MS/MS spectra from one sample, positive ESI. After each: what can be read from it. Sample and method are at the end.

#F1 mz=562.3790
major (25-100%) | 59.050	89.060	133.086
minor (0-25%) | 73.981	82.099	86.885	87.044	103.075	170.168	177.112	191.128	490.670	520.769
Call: Ion C25H56NO12+, likely [M+NH4]+ of C25H52O12; structure open. Likely class: Organooxygen compounds. Retention 3.1 min.
Assigned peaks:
  191.128 C9H19O4+
  177.112 C8H17O4+
  133.086 C6H13O3+
  103.075 C5H11O2+
  89.060 C4H9O2+
  87.044 C4H7O2+
  59.050 C3H7O+
Possible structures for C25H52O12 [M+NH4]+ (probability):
  CC(C)OCCOCCOCCOCCOCCOCCOCCOCCOCCOCCOCCO: 6%
  CCOCCOCCOCCOCCOCCOCCOCCOCCOCCOCCOCCOC: 5%
  CC(COCCOCCOCCOCCOCCO)OCC(C)OCC(C)OCCOCCOCCO (in silico): 4%
  something else: 85%

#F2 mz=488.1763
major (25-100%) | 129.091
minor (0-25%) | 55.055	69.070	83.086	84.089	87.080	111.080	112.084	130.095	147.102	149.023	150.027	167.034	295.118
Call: C21H30NO12+ fits the precursor and fragments; [M+NH4]+ of C21H26O12. Structure not assigned. Retention 3.2 min.
Assigned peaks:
  167.034 C8H7O4+
  149.023 C8H5O3+
  147.102 C7H15O3+
  129.091 C7H13O2+
  111.080 C7H11O+
  83.086 C6H11+
  55.055 C4H7+

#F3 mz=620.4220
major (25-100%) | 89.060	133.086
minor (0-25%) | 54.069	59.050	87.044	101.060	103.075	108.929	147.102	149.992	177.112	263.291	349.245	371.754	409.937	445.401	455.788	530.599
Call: Ion C28H62NO13+, likely [M+NH4]+ of C28H58O13; structure open. Likely class: Organooxygen compounds. Retention 3.3 min.
Assigned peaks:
  177.112 C8H17O4+
  147.102 C7H15O3+
  133.086 C6H13O3+
  103.075 C5H11O2+
  101.060 C5H9O2+
  89.060 C4H9O2+
  87.044 C4H7O2+
  59.050 C3H7O+

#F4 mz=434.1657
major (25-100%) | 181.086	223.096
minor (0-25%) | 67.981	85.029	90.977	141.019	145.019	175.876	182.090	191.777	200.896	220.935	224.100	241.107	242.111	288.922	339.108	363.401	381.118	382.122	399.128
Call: Ion C18H28NO11+, likely [M+NH4]+ of C18H24O11; structure open. Retention 3.5 min.
Assigned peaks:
  381.118 C18H21O9+ (2 H2O + NH3 lost)
  339.108 C16H19O8+ (C2H9NO3 lost)
  241.107 C12H17O5+ (C6H11NO6 lost)
  223.096 C12H15O4+
  181.086 C10H13O3+
  85.029 C4H5O2+

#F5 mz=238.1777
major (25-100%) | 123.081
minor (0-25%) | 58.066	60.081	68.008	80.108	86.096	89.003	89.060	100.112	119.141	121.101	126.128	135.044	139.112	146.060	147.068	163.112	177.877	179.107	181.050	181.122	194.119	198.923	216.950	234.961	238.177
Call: The ion is C12H25NNaO2+. Another ion of the same compound would help confirm this. Retention 3.6 min.
Assigned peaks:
  238.177 precursor
  139.112 C9H15O+ (C3H10NNaO lost)
  126.128 C8H16N+ (C4H9NaO2 lost)
  123.081 C8H11O+ (C4H14NNaO lost)
  121.101 C9H13+ (C3H12NNaO2 lost)
  100.112 C6H14N+ (C6H11NaO2 lost)
  86.096 C5H12N+ (C7H13NaO2 lost)
  60.081 C3H10N+ (C9H15NaO2 lost)
  58.066 C3H8N+ (C9H17NaO2 lost)

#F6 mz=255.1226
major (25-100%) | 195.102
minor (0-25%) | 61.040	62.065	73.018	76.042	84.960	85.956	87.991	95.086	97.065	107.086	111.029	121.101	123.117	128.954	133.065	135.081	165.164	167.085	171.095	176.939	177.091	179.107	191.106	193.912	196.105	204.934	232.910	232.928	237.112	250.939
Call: Ion C13H19O5+, likely [M+H]+ of C13H18O5; structure open. Retention 3.7 min.
Assigned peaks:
  237.112 C13H17O4+ (H2O lost)
  195.102 C11H15O3+ (C2H4O2 lost)
  191.106 C12H15O2+ (CH2O2 + H2O lost)
  179.107 C11H15O2+ (C2H4O3 lost)
  177.091 C11H13O2+ (C2H6O3 lost)
  135.081 C9H11O+ (C4H8O4 lost)
  123.117 C9H15+ (C4H4O5 lost)
  107.086 C8H11+ (C5H8O5 lost)
  97.065 C6H9O+ (C7H10O4 lost)
  95.086 C7H11+ (C6H8O5 lost)
Possible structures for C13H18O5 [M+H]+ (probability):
  3,4-dimethyl-5-carboxyethyl-2-furanbutanoic acid, Cc1c(CCCC(=O)O)oc(CCC(=O)O)c1C: 49%
  4-methyl-5-carboxyethyl-2-furanpentanoic acid, Cc1cc(CCCCC(=O)O)oc1CCC(=O)O: 11%
  something else: 40%

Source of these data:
Species: Homo sapiens
Instrument: Q Exactive
Study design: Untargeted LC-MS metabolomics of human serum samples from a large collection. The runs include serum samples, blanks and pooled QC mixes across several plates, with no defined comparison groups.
Material: serum
Study: U19 T1000 Serum Untargeted Metabolomics
Repository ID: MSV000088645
